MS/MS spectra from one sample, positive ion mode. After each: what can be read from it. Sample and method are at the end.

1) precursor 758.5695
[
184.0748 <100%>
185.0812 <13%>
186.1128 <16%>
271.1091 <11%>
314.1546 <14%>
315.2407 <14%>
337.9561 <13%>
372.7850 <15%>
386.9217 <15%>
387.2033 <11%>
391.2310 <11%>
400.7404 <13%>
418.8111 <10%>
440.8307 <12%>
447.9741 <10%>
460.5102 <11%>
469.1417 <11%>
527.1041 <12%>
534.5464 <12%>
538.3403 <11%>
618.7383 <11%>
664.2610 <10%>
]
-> phosphatidylcholine; PC 34:2; C42H80NO8P; [M+H]+. It comes off at 5.9 min.
Peaks: m/z 185.0812 C9H13O4+ | m/z 186.1128 C9H16NO3+ | m/z 271.1091 C13H20O4P+

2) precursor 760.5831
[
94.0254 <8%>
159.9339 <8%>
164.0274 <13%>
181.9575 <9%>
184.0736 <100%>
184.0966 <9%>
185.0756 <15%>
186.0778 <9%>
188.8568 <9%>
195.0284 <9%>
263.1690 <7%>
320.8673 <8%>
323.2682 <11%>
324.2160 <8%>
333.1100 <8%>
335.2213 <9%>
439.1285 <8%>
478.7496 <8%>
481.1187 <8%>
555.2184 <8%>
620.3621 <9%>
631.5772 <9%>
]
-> Level 3: PC 34:1 | C42H82NO8P | [M+H]+. Sum composition; the individual chains are not resolved. It comes off at 6.0 min.
Peaks: m/z 184.0966 C9H14NO3+ | m/z 195.0284 C9H7O5+ | m/z 323.2682 C17H40O3P+ | m/z 324.2160 C18H30NO4+ | m/z 335.2213 C20H31O4+ | m/z 631.5772 C38H80O4P+

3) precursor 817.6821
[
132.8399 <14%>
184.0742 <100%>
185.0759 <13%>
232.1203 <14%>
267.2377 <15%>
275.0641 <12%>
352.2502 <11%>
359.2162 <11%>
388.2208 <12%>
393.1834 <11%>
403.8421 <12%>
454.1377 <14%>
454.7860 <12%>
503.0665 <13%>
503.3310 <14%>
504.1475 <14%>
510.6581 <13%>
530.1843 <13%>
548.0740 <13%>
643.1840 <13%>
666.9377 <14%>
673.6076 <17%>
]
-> Not annotated. It comes off at 6.9 min.

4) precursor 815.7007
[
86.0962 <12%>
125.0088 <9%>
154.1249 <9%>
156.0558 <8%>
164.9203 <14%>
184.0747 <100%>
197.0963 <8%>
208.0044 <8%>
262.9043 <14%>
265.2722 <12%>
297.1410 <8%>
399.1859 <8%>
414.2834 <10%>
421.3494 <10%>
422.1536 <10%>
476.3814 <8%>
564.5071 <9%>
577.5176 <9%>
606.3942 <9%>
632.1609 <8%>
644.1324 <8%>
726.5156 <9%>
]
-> Level 3: SM 42:1;O2 | C47H95N2O6P | [M+H]+. Sum composition; the individual chains are not resolved. It comes off at 7.2 min.
Peaks: m/z 86.0962 C5H12N+ | m/z 197.0963 C14H13O+ | m/z 564.5071 C32H71NO4P+

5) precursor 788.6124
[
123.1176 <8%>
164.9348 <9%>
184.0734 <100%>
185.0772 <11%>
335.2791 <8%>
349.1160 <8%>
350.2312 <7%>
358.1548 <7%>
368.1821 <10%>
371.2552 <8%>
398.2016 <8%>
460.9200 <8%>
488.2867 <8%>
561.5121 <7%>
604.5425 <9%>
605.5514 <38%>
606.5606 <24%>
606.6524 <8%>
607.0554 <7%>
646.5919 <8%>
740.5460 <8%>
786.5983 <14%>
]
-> Fragments are those of a phosphatidylcholine. Mass fits PC 36:1, C44H86NO8P, as [M+H]+. It comes off at 7.3 min.
Peaks: m/z 123.1176 C9H15+ | m/z 335.2791 C18H39O5+ | m/z 350.2312 C20H32NO4+ | m/z 605.5514 C39H73O4+ | m/z 606.6524 C41H84NO+

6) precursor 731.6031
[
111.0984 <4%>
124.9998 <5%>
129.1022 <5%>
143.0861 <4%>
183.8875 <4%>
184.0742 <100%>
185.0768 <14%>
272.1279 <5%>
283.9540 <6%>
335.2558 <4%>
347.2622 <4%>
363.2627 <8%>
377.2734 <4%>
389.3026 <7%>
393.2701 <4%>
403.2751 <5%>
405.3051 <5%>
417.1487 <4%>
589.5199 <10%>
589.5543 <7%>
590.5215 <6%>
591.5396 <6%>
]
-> Lipid: SM 36:1;O2 (C41H83N2O6P, [M+H]+). Sum composition; the individual chains are not resolved. It comes off at 8.0 min.
Peaks: m/z 124.9998 C2H6O4P+ | m/z 129.1022 C6H13N2O+ | m/z 143.0861 C11H11+

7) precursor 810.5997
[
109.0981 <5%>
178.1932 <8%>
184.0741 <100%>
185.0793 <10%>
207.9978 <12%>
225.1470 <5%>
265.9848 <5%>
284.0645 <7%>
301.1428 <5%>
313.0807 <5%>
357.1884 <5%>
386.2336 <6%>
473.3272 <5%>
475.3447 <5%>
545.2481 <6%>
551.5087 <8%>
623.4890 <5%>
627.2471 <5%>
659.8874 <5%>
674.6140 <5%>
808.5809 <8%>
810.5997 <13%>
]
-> Level 3: PC 38:4 | C46H84NO8P | [M+H]+. Only the total of carbons and double bonds is known. It comes off at 8.3 min.
Peaks: m/z 225.1470 C13H21O3+ | m/z 313.0807 C14H18O6P+ | m/z 386.2336 C23H32NO4+ | m/z 473.3272 C29H45O5+ | m/z 475.3447 C29H47O5+ | m/z 810.5997 C46H85NO8P+ (precursor)

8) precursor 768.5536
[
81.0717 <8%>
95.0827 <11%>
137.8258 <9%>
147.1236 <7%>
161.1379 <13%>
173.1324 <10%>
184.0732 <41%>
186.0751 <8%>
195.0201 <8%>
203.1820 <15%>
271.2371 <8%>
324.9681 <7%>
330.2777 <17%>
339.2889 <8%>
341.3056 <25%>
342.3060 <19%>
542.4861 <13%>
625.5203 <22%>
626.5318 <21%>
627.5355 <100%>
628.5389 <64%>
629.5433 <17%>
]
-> Composition C43H79NO8P+; not identified further. It comes off at 9.3 min.
Peaks: m/z 173.1324 C13H17+ | m/z 195.0201 C9H8O3P+ | m/z 330.2777 C22H36NO+ | m/z 339.2889 C21H39O3+ | m/z 341.3056 C21H41O3+ | m/z 627.5355 C41H71O4+ | m/z 628.5389 C37H75NO4P+

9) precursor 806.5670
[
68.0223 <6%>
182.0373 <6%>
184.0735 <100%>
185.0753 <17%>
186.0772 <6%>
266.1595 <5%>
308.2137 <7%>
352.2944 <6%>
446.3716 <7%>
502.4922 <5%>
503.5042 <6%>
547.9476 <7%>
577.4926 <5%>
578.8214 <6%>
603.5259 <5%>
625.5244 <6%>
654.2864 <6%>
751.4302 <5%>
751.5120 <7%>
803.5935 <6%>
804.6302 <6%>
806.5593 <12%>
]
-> [M+H]+ of PC 38:6, C46H80NO8P (rule-based lipid annotation). It comes off at 10.1 min.
Peaks: m/z 352.2944 C18H43NO3P+ | m/z 446.3716 C25H53NO3P+ | m/z 806.5593 C46H81NO8P+ (precursor)

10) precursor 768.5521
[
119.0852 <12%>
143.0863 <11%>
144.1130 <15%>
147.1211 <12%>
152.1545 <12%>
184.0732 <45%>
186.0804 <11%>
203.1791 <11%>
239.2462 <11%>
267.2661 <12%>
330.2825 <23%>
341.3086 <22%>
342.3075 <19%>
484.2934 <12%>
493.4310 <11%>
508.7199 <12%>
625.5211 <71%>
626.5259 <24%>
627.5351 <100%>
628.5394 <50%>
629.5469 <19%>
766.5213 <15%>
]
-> Composition C43H79NO8P+; not identified further. It comes off at 10.2 min.
Peaks: m/z 119.0852 C9H11+ | m/z 143.0863 C11H11+ | m/z 203.1791 C15H23+ | m/z 267.2661 C18H35O+ | m/z 341.3086 C24H39N+• | m/z 493.4310 C34H55NO+• | m/z 625.5211 C41H69O4+ | m/z 627.5351 C41H71O4+ | m/z 629.5469 C41H73O4+

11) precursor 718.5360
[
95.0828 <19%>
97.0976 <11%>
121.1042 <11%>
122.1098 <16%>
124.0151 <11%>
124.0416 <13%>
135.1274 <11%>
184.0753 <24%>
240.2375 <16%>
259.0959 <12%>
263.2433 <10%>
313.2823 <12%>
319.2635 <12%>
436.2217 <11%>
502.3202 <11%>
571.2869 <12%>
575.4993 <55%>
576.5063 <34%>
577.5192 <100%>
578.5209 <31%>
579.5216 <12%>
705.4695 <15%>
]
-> Composition C39H77NO8P+; not identified further. It comes off at 11.1 min.
Peaks: m/z 124.0151 C2H7NO3P+ | m/z 259.0959 C15H15O4+ | m/z 319.2635 C21H35O2+ | m/z 575.4993 C37H67O4+ | m/z 576.5063 C33H71NO4P+ | m/z 577.5192 C37H69O4+

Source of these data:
Instrument: maXis
Run type: blank
Title: Bicarbonate and Pseudomonas 3D
Keywords: 3D Microbial culture
